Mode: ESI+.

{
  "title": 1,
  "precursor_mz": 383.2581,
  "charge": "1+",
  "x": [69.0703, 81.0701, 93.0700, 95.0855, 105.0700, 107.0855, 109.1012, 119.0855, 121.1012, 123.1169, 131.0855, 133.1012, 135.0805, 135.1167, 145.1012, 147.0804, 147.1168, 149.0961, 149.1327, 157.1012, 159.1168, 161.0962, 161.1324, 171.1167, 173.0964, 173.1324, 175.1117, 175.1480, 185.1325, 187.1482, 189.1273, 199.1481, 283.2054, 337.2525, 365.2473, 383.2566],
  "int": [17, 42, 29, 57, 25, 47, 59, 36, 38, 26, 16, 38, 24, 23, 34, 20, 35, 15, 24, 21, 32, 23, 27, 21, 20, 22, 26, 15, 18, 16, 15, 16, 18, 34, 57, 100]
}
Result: Tentative composition C25H35O3+. Eluted at 6.7 min.
Chance of each structure for C25H36O4 [M+H-H2O]+: Ophiobolin A, CC(C)=CC1CC(C)C2(CCC3(C)CC4C(C(=O)CC4(C)O)C(C=O)=CCC32)O1, p=0.07 | Asperophiobolin F, CC1=CC(=O)C2C(C=O)=CCC3C(C(C)C=CC(O)C(C)(C)O)CCC3(C)CC12, p=0.04 | none of these, p=0.89
Annotated peaks: 383.2566 = C25H35O3+ precursor | 365.2473 = C25H33O2+ (loss of H2O) | 337.2525 = C24H33O+ (loss of CH2O2) | 283.2054 = C20H27O+ | 199.1481 = C15H19+ | 189.1273 = C13H17O+ | 187.1482 = C14H19+ | 185.1325 = C14H17+ | 175.1480 = C13H19+ | 175.1117 = C12H15O+ | 173.0964 = C12H13O+ | 171.1167 = C13H15+ | 161.0962 = C11H13O+ | 149.1327 = C11H17+ | 149.0961 = C10H13O+ | 147.0804 = C10H11O+ | 119.0855 = C9H11+ | 109.1012 = C8H13+ | 107.0855 = C8H11+ | 105.0700 = C8H9+ | 95.0855 = C7H11+ | 93.0700 = C7H9+ | 81.0701 = C6H9+ | 69.0703 = C5H9+

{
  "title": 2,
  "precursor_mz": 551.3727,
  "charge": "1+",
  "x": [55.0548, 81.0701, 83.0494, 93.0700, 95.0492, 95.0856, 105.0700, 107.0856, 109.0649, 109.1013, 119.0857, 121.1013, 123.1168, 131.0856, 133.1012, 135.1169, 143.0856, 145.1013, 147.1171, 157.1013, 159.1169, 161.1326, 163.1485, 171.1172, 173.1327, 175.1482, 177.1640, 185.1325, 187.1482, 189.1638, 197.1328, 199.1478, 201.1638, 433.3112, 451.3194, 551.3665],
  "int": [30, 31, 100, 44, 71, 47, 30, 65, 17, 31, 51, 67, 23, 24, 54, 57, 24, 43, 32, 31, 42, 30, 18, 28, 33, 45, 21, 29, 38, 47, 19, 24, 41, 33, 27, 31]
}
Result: Tentative composition C35H51O5+. Eluted at 6.6 min.
Annotated peaks: 451.3194 = C30H43O3+ | 433.3112 = C30H41O2+ | 201.1638 = C15H21+ | 199.1478 = C15H19+ | 197.1328 = C15H17+ | 189.1638 = C14H21+ | 187.1482 = C14H19+ | 185.1325 = C14H17+ | 177.1640 = C13H21+ | 175.1482 = C13H19+ | 171.1172 = C13H15+ | 163.1485 = C12H19+ | 143.0856 = C11H11+ | 119.0857 = C9H11+ | 109.1013 = C8H13+ | 109.0649 = C7H9O+ | 107.0856 = C8H11+ | 105.0700 = C8H9+ | 95.0856 = C7H11+ | 95.0492 = C6H7O+ | 93.0700 = C7H9+ | 83.0494 = C5H7O+ | 81.0701 = C6H9+ | 55.0548 = C4H7+

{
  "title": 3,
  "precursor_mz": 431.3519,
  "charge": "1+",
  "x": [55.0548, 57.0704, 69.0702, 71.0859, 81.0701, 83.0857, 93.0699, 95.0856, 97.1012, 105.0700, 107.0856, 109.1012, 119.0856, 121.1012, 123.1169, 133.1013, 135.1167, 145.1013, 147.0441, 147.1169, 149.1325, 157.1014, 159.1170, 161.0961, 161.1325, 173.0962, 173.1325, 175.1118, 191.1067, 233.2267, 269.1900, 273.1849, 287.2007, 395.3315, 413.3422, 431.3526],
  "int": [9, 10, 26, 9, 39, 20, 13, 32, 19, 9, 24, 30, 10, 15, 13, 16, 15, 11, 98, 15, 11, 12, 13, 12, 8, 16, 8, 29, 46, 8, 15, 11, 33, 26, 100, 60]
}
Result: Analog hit: cholestan-6-oxo-3,5-diol (LMST01010126) | CC(C)CCCC(C)C1CCC2C3CC(=O)C4(O)CC(O)CCC4(C)C3CCC12C | [M+H-H2O]+ | delta +30.0106 | +CH2O. (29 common, 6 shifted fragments) That gives C28H47O3+. The link is tentative. Eluted at 6.6 min.
Annotated peaks: 431.3526 = C28H47O3+ precursor | 413.3422 = C28H45O2+ (loss of H2O) | 395.3315 = C28H43O+ (loss of 2 H2O) | 287.2007 = C19H27O2+ | 175.1118 = C12H15O+ | 173.0962 = C12H13O+ | 161.0961 = C11H13O+ | 149.1325 = C11H17+ | 119.0856 = C9H11+ | 109.1012 = C8H13+ | 107.0856 = C8H11+ | 105.0700 = C8H9+ | 97.1012 = C7H13+ | 95.0856 = C7H11+ | 93.0699 = C7H9+ | 83.0857 = C6H11+ | 81.0701 = C6H9+ | 71.0859 = C5H11+ | 69.0702 = C5H9+ | 57.0704 = C4H9+ | 55.0548 = C4H7+

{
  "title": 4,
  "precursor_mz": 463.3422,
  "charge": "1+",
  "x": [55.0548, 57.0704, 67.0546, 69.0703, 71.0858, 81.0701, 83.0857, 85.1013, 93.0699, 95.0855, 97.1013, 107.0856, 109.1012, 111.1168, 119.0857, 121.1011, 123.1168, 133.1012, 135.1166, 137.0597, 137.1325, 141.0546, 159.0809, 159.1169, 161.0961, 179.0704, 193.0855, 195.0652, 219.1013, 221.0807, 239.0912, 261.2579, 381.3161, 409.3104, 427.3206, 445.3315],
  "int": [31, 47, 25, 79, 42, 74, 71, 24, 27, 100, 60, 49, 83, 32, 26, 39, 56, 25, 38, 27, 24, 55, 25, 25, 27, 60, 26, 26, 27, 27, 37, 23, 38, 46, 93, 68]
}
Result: Ion formula C28H47O5+; adduct and structure open. Eluted at 7.0 min.
Annotated peaks: 445.3315 = C28H45O4+ (loss of H2O) | 427.3206 = C28H43O3+ (loss of 2 H2O) | 409.3104 = C28H41O2+ (loss of 3 H2O) | 381.3161 = C27H41O+ (loss of CH6O4) | 261.2579 = C19H33+ | 239.0912 = C12H15O5+ | 221.0807 = C12H13O4+ | 219.1013 = C13H15O3+ | 195.0652 = C10H11O4+ | 193.0855 = C11H13O3+ | 179.0704 = C10H11O3+ | 161.0961 = C11H13O+ | 159.0809 = C11H11O+ | 141.0546 = C7H9O3+ | 137.1325 = C10H17+ | 137.0597 = C8H9O2+ | 119.0857 = C9H11+ | 111.1168 = C8H15+ | 109.1012 = C8H13+ | 107.0856 = C8H11+ | 97.1013 = C7H13+ | 95.0855 = C7H11+ | 93.0699 = C7H9+ | 85.1013 = C6H13+ | 83.0857 = C6H11+ | 81.0701 = C6H9+ | 71.0858 = C5H11+ | 69.0703 = C5H9+ | 67.0546 = C5H7+ | 57.0704 = C4H9+ | 55.0548 = C4H7+

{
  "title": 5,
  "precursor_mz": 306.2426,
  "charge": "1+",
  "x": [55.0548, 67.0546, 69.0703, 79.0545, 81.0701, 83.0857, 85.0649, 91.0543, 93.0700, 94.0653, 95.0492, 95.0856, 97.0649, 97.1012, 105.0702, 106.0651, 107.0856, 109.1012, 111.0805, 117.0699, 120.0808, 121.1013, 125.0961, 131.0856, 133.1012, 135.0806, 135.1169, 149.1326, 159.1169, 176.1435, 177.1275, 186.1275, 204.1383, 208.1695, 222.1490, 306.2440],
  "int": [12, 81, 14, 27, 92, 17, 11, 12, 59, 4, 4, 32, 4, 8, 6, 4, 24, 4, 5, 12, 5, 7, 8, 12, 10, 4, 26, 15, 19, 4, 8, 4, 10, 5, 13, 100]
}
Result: Tentative composition C19H32NO2+. Eluted at 7.2 min.
Annotated peaks: 306.2440 = C19H32NO2+ precursor | 222.1490 = C13H20NO2+ (loss of C6H12) | 208.1695 = C13H22NO+ (loss of C6H10O) | 204.1383 = C13H18NO+ | 177.1275 = C12H17O+ | 176.1435 = C12H18N+ | 149.1326 = C11H17+ | 125.0961 = C8H13O+ | 120.0808 = C8H10N+ | 117.0699 = C9H9+ | 111.0805 = C7H11O+ | 109.1012 = C8H13+ | 107.0856 = C8H11+ | 106.0651 = C7H8N+ | 105.0702 = C8H9+ | 97.1012 = C7H13+ | 97.0649 = C6H9O+ | 95.0856 = C7H11+ | 95.0492 = C6H7O+ | 93.0700 = C7H9+ | 91.0543 = C7H7+ | 85.0649 = C5H9O+ | 83.0857 = C6H11+ | 81.0701 = C6H9+ | 79.0545 = C6H7+ | 69.0703 = C5H9+ | 67.0546 = C5H7+ | 55.0548 = C4H7+

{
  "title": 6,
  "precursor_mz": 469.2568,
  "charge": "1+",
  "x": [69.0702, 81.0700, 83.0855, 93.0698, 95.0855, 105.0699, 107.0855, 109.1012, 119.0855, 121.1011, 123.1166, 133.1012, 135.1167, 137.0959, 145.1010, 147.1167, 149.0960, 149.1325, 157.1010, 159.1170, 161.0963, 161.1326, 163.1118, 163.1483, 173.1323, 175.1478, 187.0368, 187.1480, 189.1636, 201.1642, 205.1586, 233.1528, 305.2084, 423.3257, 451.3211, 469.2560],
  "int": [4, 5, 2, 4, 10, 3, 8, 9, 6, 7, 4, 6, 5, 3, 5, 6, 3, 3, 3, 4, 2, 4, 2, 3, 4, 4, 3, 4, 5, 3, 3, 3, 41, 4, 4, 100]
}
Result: C26H38NaO6+; most likely C26H38O6 as [M+Na]+. No structure assigned. Eluted at 6.9 min.
Annotated peaks: 469.2560 = C26H38NaO6+ precursor | 305.2084 = C17H30NaO3+ | 233.1528 = C15H21O2+ | 205.1586 = C14H21O+ | 201.1642 = C15H21+ | 189.1636 = C14H21+ | 187.1480 = C14H19+ | 187.0368 = C9H8NaO3+ | 175.1478 = C13H19+ | 163.1483 = C12H19+ | 163.1118 = C11H15O+ | 161.0963 = C11H13O+ | 149.1325 = C11H17+ | 149.0960 = C10H13O+ | 137.0959 = C9H13O+ | 119.0855 = C9H11+ | 109.1012 = C8H13+ | 107.0855 = C8H11+ | 105.0699 = C8H9+ | 95.0855 = C7H11+ | 93.0698 = C7H9+ | 83.0855 = C6H11+ | 81.0700 = C6H9+ | 69.0702 = C5H9+

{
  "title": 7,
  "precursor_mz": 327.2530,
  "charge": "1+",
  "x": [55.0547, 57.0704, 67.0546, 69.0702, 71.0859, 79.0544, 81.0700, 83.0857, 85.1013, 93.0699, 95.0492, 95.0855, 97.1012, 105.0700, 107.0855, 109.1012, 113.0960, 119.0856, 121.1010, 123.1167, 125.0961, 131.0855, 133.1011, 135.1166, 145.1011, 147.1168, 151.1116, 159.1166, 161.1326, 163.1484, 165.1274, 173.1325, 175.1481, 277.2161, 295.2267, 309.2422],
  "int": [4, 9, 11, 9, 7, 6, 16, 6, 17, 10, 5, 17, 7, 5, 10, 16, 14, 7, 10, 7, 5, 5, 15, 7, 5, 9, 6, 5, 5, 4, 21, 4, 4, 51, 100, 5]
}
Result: C19H35O4+; most likely C19H34O4 as [M+H]+. No structure assigned. Eluted at 7.0 min.
Chance of each structure for C19H34O4 [M+H]+: methyl 9,12-dioxooctadecanoate, CCCCCCC(=O)CCC(=O)CCCCCCCC(=O)OC, p=0.22 | methyl 8,11-dioxooctadecanoate, CCCCCCCC(=O)CCC(=O)CCCCCCC(=O)OC, p=0.03 | none of these, p=0.75
Annotated peaks: 309.2422 = C19H33O3+ (loss of H2O) | 295.2267 = C18H31O3+ (loss of CH4O) | 277.2161 = C18H29O2+ (loss of CH6O2) | 175.1481 = C13H19+ | 165.1274 = C11H17O+ | 163.1484 = C12H19+ | 151.1116 = C10H15O+ | 125.0961 = C8H13O+ | 119.0856 = C9H11+ | 113.0960 = C7H13O+ | 109.1012 = C8H13+ | 107.0855 = C8H11+ | 105.0700 = C8H9+ | 97.1012 = C7H13+ | 95.0855 = C7H11+ | 95.0492 = C6H7O+ | 93.0699 = C7H9+ | 85.1013 = C6H13+ | 83.0857 = C6H11+ | 81.0700 = C6H9+ | 79.0544 = C6H7+ | 71.0859 = C5H11+ | 69.0702 = C5H9+ | 67.0546 = C5H7+ | 57.0704 = C4H9+ | 55.0547 = C4H7+

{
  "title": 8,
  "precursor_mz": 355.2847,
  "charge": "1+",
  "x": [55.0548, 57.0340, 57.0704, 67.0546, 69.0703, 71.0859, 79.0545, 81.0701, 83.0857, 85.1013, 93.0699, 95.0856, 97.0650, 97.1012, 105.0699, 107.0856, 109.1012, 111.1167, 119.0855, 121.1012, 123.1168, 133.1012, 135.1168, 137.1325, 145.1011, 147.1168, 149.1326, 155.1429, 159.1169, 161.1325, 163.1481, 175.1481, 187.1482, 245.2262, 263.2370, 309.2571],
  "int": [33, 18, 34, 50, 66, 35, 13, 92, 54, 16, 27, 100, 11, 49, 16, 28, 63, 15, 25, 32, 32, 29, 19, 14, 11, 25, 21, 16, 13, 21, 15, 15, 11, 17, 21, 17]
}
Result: C21H39O4+; most likely C21H38O4 as [M+H]+. No structure assigned. Class: Fatty Acyls. Eluted at 6.8 min.
Annotated peaks: 263.2370 = C18H31O+ (loss of C3H8O3) | 245.2262 = C18H29+ | 187.1482 = C14H19+ | 175.1481 = C13H19+ | 163.1481 = C12H19+ | 155.1429 = C10H19O+ | 149.1326 = C11H17+ | 137.1325 = C10H17+ | 119.0855 = C9H11+ | 111.1167 = C8H15+ | 109.1012 = C8H13+ | 107.0856 = C8H11+ | 105.0699 = C8H9+ | 97.1012 = C7H13+ | 97.0650 = C6H9O+ | 95.0856 = C7H11+ | 93.0699 = C7H9+ | 85.1013 = C6H13+ | 83.0857 = C6H11+ | 81.0701 = C6H9+ | 79.0545 = C6H7+ | 71.0859 = C5H11+ | 69.0703 = C5H9+ | 67.0546 = C5H7+ | 57.0704 = C4H9+ | 57.0340 = C3H5O+ | 55.0548 = C4H7+

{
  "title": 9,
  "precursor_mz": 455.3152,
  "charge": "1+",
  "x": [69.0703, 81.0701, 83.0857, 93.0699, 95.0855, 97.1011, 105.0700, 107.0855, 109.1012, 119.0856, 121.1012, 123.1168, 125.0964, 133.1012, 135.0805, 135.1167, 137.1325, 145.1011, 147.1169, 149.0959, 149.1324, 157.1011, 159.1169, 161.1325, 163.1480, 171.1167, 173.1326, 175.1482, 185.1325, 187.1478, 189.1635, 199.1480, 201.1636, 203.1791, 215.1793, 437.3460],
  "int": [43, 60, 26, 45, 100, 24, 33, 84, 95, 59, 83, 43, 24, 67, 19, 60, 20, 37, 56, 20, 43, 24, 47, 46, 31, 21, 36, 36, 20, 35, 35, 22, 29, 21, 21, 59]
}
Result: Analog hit: Alisol B 23-acetate | CC(=O)OC(CC(C)C1=C2CC(O)C3C4(C)CCC(=O)C(C)(C)C4CCC3(C)C2(C)CC1)C1OC1(C)C | [M+H-H2O]+ | delta -42.0470 | -C3H6. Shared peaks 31, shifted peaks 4. That gives C29H43O4+. The link is tentative. Eluted at 6.8 min.
Annotated peaks: 215.1793 = C16H23+ | 201.1636 = C15H21+ | 199.1480 = C15H19+ | 189.1635 = C14H21+ | 187.1478 = C14H19+ | 175.1482 = C13H19+ | 171.1167 = C13H15+ | 149.1324 = C11H17+ | 149.0959 = C10H13O+ | 125.0964 = C8H13O+ | 119.0856 = C9H11+ | 109.1012 = C8H13+ | 107.0855 = C8H11+ | 105.0700 = C8H9+ | 95.0855 = C7H11+ | 93.0699 = C7H9+ | 81.0701 = C6H9+ | 69.0703 = C5H9+

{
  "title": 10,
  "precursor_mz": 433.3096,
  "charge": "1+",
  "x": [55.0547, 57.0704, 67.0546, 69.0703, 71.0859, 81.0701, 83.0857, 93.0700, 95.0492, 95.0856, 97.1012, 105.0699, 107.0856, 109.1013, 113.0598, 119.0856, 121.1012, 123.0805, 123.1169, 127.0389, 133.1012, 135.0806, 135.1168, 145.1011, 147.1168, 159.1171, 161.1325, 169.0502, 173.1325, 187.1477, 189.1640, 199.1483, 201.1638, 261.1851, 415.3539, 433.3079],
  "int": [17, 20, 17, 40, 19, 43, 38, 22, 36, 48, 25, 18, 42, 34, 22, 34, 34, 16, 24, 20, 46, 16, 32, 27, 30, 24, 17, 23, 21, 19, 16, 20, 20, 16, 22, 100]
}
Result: Ion formula C30H41O2+; adduct and structure open. Eluted at 6.7 min.
Annotated peaks: 433.3079 = C30H41O2+ precursor | 261.1851 = C17H25O2+ | 201.1638 = C15H21+ | 199.1483 = C15H19+ | 189.1640 = C14H21+ | 187.1477 = C14H19+ | 119.0856 = C9H11+ | 113.0598 = C6H9O2+ | 109.1013 = C8H13+ | 107.0856 = C8H11+ | 105.0699 = C8H9+ | 97.1012 = C7H13+ | 95.0856 = C7H11+ | 95.0492 = C6H7O+ | 93.0700 = C7H9+ | 83.0857 = C6H11+ | 81.0701 = C6H9+ | 71.0859 = C5H11+ | 69.0703 = C5H9+ | 67.0546 = C5H7+ | 57.0704 = C4H9+ | 55.0547 = C4H7+

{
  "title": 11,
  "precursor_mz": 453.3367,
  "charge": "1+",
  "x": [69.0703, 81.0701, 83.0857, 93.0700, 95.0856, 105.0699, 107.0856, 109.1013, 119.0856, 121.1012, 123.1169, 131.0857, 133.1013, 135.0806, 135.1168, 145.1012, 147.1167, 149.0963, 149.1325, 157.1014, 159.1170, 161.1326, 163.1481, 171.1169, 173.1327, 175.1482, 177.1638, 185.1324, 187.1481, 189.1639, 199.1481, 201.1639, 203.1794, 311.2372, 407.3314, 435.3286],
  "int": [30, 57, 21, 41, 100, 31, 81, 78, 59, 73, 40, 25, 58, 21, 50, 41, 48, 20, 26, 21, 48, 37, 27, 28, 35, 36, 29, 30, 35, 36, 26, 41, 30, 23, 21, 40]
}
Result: Putatively enoxolone (C30H46O4, [M+H-H2O]+): CC1(C(=O)O)CCC2(C)CCC3(C)C(=CC(=O)C4C5(C)CCC(O)C(C)(C)C5CCC43C)C2C1. Eluted at 6.9 min.
Annotated peaks: 407.3314 = C29H43O+ (loss of CH2O2) | 201.1639 = C15H21+ | 199.1481 = C15H19+ | 189.1639 = C14H21+ | 187.1481 = C14H19+ | 185.1324 = C14H17+ | 175.1482 = C13H19+ | 171.1169 = C13H15+ | 163.1481 = C12H19+ | 149.1325 = C11H17+ | 149.0963 = C10H13O+ | 119.0856 = C9H11+ | 109.1013 = C8H13+ | 107.0856 = C8H11+ | 105.0699 = C8H9+ | 95.0856 = C7H11+ | 93.0700 = C7H9+ | 83.0857 = C6H11+ | 81.0701 = C6H9+ | 69.0703 = C5H9+

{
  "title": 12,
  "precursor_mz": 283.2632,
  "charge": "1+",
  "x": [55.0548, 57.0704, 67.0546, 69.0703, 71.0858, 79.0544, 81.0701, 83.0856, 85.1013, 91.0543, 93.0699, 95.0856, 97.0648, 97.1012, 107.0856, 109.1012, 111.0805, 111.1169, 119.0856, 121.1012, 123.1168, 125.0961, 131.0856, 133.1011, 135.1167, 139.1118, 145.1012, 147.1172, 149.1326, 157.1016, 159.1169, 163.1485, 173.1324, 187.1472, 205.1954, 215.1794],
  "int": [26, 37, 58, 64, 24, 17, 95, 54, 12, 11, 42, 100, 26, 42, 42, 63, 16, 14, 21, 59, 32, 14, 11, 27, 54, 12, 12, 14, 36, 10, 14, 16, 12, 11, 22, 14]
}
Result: C18H35O2+; most likely C18H34O2 as [M+H]+. No structure assigned. Eluted at 6.9 min.
Annotated peaks: 205.1954 = C15H25+ (loss of C3H10O2) | 149.1326 = C11H17+ | 139.1118 = C9H15O+ | 125.0961 = C8H13O+ | 119.0856 = C9H11+ | 111.1169 = C8H15+ | 111.0805 = C7H11O+ | 109.1012 = C8H13+ | 107.0856 = C8H11+ | 97.1012 = C7H13+ | 97.0648 = C6H9O+ | 95.0856 = C7H11+ | 93.0699 = C7H9+ | 91.0543 = C7H7+ | 85.1013 = C6H13+ | 83.0856 = C6H11+ | 81.0701 = C6H9+ | 79.0544 = C6H7+ | 71.0858 = C5H11+ | 69.0703 = C5H9+ | 67.0546 = C5H7+ | 57.0704 = C4H9+ | 55.0548 = C4H7+

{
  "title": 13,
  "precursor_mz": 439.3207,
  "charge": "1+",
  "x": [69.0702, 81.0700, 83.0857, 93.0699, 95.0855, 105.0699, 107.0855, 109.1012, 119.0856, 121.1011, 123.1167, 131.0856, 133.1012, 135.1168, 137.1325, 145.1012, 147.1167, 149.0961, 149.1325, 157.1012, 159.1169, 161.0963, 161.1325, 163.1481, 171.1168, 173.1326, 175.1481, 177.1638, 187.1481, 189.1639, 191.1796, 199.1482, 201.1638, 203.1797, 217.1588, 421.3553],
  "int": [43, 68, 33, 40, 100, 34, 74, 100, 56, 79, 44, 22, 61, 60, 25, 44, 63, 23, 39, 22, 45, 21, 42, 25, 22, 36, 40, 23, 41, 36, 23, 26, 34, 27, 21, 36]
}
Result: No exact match. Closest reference: enoxolone, CC1(C(=O)O)CCC2(C)CCC3(C)C(=CC(=O)C4C5(C)CCC(O)C(C)(C)C5CCC43C)C2C1 ([M+H-H2O]+ 453.3363), shifted by -14.0157 (-CH2). 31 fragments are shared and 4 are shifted. That gives C29H43O3+. Treat the relationship as a lead only. Eluted at 6.8 min.
Annotated peaks: 217.1588 = C15H21O+ | 201.1638 = C15H21+ | 199.1482 = C15H19+ | 189.1639 = C14H21+ | 187.1481 = C14H19+ | 175.1481 = C13H19+ | 171.1168 = C13H15+ | 163.1481 = C12H19+ | 161.0963 = C11H13O+ | 149.1325 = C11H17+ | 149.0961 = C10H13O+ | 119.0856 = C9H11+ | 109.1012 = C8H13+ | 107.0855 = C8H11+ | 105.0699 = C8H9+ | 95.0855 = C7H11+ | 93.0699 = C7H9+ | 83.0857 = C6H11+ | 81.0700 = C6H9+ | 69.0702 = C5H9+

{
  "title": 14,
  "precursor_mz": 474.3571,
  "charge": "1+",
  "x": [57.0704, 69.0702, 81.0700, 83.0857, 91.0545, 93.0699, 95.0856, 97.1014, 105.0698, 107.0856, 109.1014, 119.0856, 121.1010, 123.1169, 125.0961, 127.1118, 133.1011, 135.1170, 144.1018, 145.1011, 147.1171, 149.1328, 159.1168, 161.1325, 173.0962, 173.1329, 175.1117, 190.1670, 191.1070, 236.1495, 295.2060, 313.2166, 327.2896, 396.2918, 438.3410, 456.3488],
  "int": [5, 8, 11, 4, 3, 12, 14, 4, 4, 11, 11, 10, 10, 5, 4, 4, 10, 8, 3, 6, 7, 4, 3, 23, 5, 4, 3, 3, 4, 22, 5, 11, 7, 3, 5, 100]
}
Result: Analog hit: ChenoDeoxyCholic acid | CC(CCC(=O)O)C1CCC2C3C(O)CC4CC(O)CCC4(C)C3CCC12C | [M+H-H2O]+ | delta +99.0684 | +C5H9NO. (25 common, 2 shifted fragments) Ion formula C29H48NO4+. The link is tentative. Eluted at 6.6 min.
Annotated peaks: 456.3488 = C29H46NO3+ (loss of H2O) | 175.1117 = C12H15O+ | 149.1328 = C11H17+ | 119.0856 = C9H11+ | 109.1014 = C8H13+ | 107.0856 = C8H11+ | 105.0698 = C8H9+ | 95.0856 = C7H11+ | 93.0699 = C7H9+ | 91.0545 = C7H7+ | 83.0857 = C6H11+ | 81.0700 = C6H9+ | 69.0702 = C5H9+

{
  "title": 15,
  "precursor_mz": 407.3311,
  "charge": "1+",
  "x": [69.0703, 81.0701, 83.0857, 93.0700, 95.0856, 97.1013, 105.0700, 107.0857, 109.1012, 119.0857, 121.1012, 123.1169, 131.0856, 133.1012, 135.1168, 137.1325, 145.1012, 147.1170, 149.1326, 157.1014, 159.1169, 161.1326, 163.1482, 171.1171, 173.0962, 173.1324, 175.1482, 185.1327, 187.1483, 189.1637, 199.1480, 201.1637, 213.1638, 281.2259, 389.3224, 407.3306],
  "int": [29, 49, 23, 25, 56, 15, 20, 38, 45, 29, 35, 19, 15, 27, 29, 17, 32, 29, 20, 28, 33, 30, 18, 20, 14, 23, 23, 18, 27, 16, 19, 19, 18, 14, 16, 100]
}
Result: Ion formula C29H43O+; adduct and structure open. Eluted at 7.1 min.
Annotated peaks: 407.3306 = C29H43O+ precursor | 281.2259 = C21H29+ | 213.1638 = C16H21+ | 201.1637 = C15H21+ | 199.1480 = C15H19+ | 189.1637 = C14H21+ | 187.1483 = C14H19+ | 185.1327 = C14H17+ | 175.1482 = C13H19+ | 173.0962 = C12H13O+ | 171.1171 = C13H15+ | 163.1482 = C12H19+ | 149.1326 = C11H17+ | 137.1325 = C10H17+ | 119.0857 = C9H11+ | 109.1012 = C8H13+ | 107.0857 = C8H11+ | 105.0700 = C8H9+ | 97.1013 = C7H13+ | 95.0856 = C7H11+ | 93.0700 = C7H9+ | 83.0857 = C6H11+ | 81.0701 = C6H9+ | 69.0703 = C5H9+

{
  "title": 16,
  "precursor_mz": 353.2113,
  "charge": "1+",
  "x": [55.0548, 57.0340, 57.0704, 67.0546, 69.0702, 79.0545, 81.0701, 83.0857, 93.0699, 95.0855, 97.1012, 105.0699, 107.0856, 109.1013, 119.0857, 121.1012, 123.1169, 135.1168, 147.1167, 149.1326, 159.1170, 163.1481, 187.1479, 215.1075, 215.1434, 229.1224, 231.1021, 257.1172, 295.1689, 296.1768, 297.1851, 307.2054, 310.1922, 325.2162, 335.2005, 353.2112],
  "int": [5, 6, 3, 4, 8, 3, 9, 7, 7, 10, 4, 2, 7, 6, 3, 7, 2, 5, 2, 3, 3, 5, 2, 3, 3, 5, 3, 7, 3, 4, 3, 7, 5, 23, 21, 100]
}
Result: Ion formula C23H29O3+; adduct and structure open. Eluted at 6.7 min.
Annotated peaks: 353.2112 = C23H29O3+ precursor | 335.2005 = C23H27O2+ (loss of H2O) | 325.2162 = C22H29O2+ (loss of CO) | 310.1922 = C21H26O2+• | 307.2054 = C22H27O+ (loss of CH2O2) | 297.1851 = C20H25O2+ (loss of C3H4O) | 296.1768 = C20H24O2+• | 295.1689 = C20H23O2+ (loss of C3H6O) | 257.1172 = C16H17O3+ (loss of C7H12) | 231.1021 = C14H15O3+ | 229.1224 = C15H17O2+ | 215.1434 = C15H19O+ | 215.1075 = C14H15O2+ | 187.1479 = C14H19+ | 163.1481 = C12H19+ | 149.1326 = C11H17+ | 119.0857 = C9H11+ | 109.1013 = C8H13+ | 107.0856 = C8H11+ | 105.0699 = C8H9+ | 97.1012 = C7H13+ | 95.0855 = C7H11+ | 93.0699 = C7H9+ | 83.0857 = C6H11+ | 81.0701 = C6H9+ | 79.0545 = C6H7+ | 69.0702 = C5H9+ | 67.0546 = C5H7+ | 57.0704 = C4H9+ | 57.0340 = C3H5O+ | 55.0548 = C4H7+

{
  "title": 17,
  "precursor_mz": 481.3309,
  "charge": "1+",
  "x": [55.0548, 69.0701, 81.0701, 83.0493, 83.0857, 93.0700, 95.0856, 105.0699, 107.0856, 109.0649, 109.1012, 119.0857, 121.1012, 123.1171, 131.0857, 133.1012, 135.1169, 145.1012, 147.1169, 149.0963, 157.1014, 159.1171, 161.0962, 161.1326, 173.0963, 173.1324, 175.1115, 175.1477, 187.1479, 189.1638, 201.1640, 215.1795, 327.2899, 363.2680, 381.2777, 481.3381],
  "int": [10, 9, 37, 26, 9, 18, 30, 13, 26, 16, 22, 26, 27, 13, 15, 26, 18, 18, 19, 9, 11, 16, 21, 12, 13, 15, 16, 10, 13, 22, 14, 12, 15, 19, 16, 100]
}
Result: Level 3: related to the [M+H-H2O]+ ion of enoxolone, CC1(C(=O)O)CCC2(C)CCC3(C)C(=CC(=O)C4C5(C)CCC(O)C(C)(C)C5CCC43C)C2C1, with +CO (+27.9949 Da). 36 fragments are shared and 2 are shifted. Ion formula C31H45O4+. The scaffold is a hypothesis. Eluted at 6.6 min.
Annotated peaks: 201.1640 = C15H21+ | 189.1638 = C14H21+ | 187.1479 = C14H19+ | 175.1477 = C13H19+ | 175.1115 = C12H15O+ | 173.0963 = C12H13O+ | 161.0962 = C11H13O+ | 149.0963 = C10H13O+ | 119.0857 = C9H11+ | 109.1012 = C8H13+ | 109.0649 = C7H9O+ | 107.0856 = C8H11+ | 105.0699 = C8H9+ | 95.0856 = C7H11+ | 93.0700 = C7H9+ | 83.0857 = C6H11+ | 83.0493 = C5H7O+ | 81.0701 = C6H9+ | 69.0701 = C5H9+ | 55.0548 = C4H7+

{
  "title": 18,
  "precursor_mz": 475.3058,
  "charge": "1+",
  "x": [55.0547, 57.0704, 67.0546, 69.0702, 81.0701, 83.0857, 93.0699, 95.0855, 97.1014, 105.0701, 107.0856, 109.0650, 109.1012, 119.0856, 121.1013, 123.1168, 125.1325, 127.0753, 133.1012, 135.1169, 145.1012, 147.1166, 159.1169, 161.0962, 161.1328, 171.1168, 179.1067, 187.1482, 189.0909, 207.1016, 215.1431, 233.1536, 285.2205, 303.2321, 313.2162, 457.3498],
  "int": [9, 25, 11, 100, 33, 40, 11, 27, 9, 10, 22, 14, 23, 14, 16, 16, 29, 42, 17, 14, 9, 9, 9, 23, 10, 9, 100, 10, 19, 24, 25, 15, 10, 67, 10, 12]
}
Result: Ion formula C28H43O6+; adduct and structure open. Eluted at 6.7 min.
Annotated peaks: 313.2162 = C21H29O2+ | 303.2321 = C20H31O2+ | 285.2205 = C20H29O+ | 233.1536 = C15H21O2+ | 215.1431 = C15H19O+ | 207.1016 = C12H15O3+ | 189.0909 = C12H13O2+ | 187.1482 = C14H19+ | 179.1067 = C11H15O2+ | 171.1168 = C13H15+ | 161.0962 = C11H13O+ | 127.0753 = C7H11O2+ | 125.1325 = C9H17+ | 119.0856 = C9H11+ | 109.1012 = C8H13+ | 109.0650 = C7H9O+ | 107.0856 = C8H11+ | 105.0701 = C8H9+ | 97.1014 = C7H13+ | 95.0855 = C7H11+ | 93.0699 = C7H9+ | 83.0857 = C6H11+ | 81.0701 = C6H9+ | 69.0702 = C5H9+ | 67.0546 = C5H7+ | 57.0704 = C4H9+ | 55.0547 = C4H7+

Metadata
Source given for the study: environmental samples
MS platform: Q Exactive
Study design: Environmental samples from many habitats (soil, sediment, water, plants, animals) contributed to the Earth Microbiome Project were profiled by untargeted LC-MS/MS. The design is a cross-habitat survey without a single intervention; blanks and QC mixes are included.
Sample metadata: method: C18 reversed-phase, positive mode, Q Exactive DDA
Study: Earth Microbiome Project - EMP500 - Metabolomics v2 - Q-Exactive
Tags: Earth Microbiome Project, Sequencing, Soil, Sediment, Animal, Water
